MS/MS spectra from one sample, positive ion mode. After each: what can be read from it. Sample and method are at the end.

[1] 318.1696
peak 69.0703 I=11.7 <C5H9+>, peak 86.0965 I=55.5 <C5H12N+>, peak 96.0807 I=7.1 <C6H10N+>, peak 114.0914 I=14.1 <C6H12NO+>, peak 177.0908 I=7.4 <C11H13O2+>, peak 203.0696 I=5.2 <C12H11O3+>, peak 205.0860 I=6.4 <C12H13O3+>, peak 217.0863 I=12.0 <C13H13O3+>, peak 300.1592 I=6.1 <C18H22NO3+ (loss of H2O)>, peak 318.1700 I=100.0 <precursor>
ID: The ion is C18H24NO4+. Elutes at 4.5 min.

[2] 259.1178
peak 95.0853 I=5.3 <C7H11+>, peak 105.0696 I=5.2 <C8H9+>, peak 107.0856 I=5.4 <C8H11+>, peak 133.0648 I=11.8 <C9H9O+>, peak 137.0959 I=14.2 <C9H13O+>, peak 151.0753 I=9.0 <C9H11O2+>, peak 169.0860 I=17.9 <C9H13O3+ (loss of C3H6O3)>, peak 179.0698 I=21.0 <C10H11O3+ (loss of C2H8O3)>, peak 179.1064 I=6.7 <C11H15O2+ (loss of CH4O4)>, peak 197.0808 I=100.0 <C10H13O4+ (loss of C2H6O2)>
ID: Formula C12H18O6 ([M+H]+), rings plus double bonds: 4. No structure assigned. Elutes at 4.6 min.

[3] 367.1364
peak 100.8533 I=0.6, peak 109.0258 I=0.9, peak 140.8853 I=0.6, peak 150.0924 I=0.6, peak 195.0628 I=23.5 <C8H12NaO4+>, peak 281.0997 I=30.4 <C12H18NaO6+ (loss of C4H6O2)>, peak 299.1218 I=0.9, peak 309.7042 I=0.6, peak 367.1363 I=100.0 <precursor>
ID: The ion is C16H24NaO8+. Elutes at 4.7 min.

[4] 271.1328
peak 196.0880 I=3.9, peak 211.1114 I=5.8 <C15H15O+ (loss of C2H4O2)>, peak 224.0834 I=9.7, peak 239.1067 I=100.0 <C16H15O2+ (loss of CH4O)>, peak 240.1141 I=1.6, peak 241.0855 I=1.8, peak 248.1244 I=2.0, peak 253.1220 I=2.8, peak 256.1092 I=3.7, peak 271.1327 I=56.6 <precursor>
ID: The ion is C17H19O3+. Elutes at 4.8 min.

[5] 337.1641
peak 57.0704 I=97.3 <C4H9+>, peak 121.0648 I=39.1 <C8H9O+>, peak 177.0910 I=99.2 <C11H13O2+>, peak 205.0861 I=72.7 <C12H13O3+>, peak 217.0852 I=46.8 <C13H13O3+>, peak 233.0811 I=43.6 <C13H13O4+>, peak 259.1332 I=70.3 <C16H19O3+ (loss of C2H6O3)>, peak 277.1436 I=27.4 <C16H21O4+ (loss of C2H4O2)>, peak 319.1547 I=99.5 <C18H23O5+ (loss of H2O)>, peak 337.1651 I=100.0 <precursor>
ID: C18H25O6+; most likely C18H24O6 as [M+H]+. No structure assigned. Elutes at 4.9 min.

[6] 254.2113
peak 69.0703 I=23.2 <C5H9+>, peak 81.0702 I=25.8 <C6H9+>, peak 83.0857 I=24.6 <C6H11+>, peak 95.0855 I=47.2 <C7H11+>, peak 109.1012 I=33.6 <C8H13+>, peak 121.1013 I=18.9 <C9H13+>, peak 135.1167 I=17.4 <C10H15+>, peak 138.1278 I=15.0 <C9H16N+>, peak 208.2056 I=41.7 <C14H26N+ (loss of CH2O2)>, peak 254.2117 I=100.0 <precursor>
ID: The ion is C15H28NO2+. Elutes at 5.1 min.

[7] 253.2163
peak 57.0703 I=100.0 <C4H9+>, peak 67.0546 I=43.0 <C5H7+>, peak 69.0702 I=96.3 <C5H9+>, peak 81.0700 I=77.4 <C6H9+>, peak 83.0857 I=61.0 <C6H11+>, peak 95.0856 I=87.4 <C7H11+>, peak 97.1013 I=52.7 <C7H13+>, peak 109.1012 I=66.4 <C8H13+>, peak 133.1010 I=48.4 <C10H13+>, peak 217.1956 I=36.5 <C16H25+ (loss of 2 H2O)>
ID: Level 3: related to the [M+H-H2O]+ ion of 16-hydroxypalmitic acid, O=C(O)CCCCCCCCCCCCCCCO, with -H2 (-2.0157 Da). (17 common, 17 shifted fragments) Ion formula C16H29O2+. The scaffold is a hypothesis. Elutes at 5.1 min.

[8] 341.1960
peak 57.0703 I=100.0 <C4H9+>, peak 109.1012 I=10.1 <C8H13+>, peak 137.0958 I=9.0 <C9H13O+>, peak 139.0750 I=13.0 <C8H11O2+>, peak 151.1118 I=14.7 <C10H15O+>, peak 153.0912 I=17.7 <C9H13O2+>, peak 179.1067 I=24.2 <C11H15O2+>, peak 181.0862 I=11.1 <C10H13O3+>, peak 197.1171 I=8.2 <C11H17O3+>, peak 239.1274 I=8.4 <C13H19O4+>
ID: The ion is C18H29O6+. Elutes at 5.3 min.

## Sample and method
Source given for the study: environmental samples
Acquired on: Q Exactive
Method: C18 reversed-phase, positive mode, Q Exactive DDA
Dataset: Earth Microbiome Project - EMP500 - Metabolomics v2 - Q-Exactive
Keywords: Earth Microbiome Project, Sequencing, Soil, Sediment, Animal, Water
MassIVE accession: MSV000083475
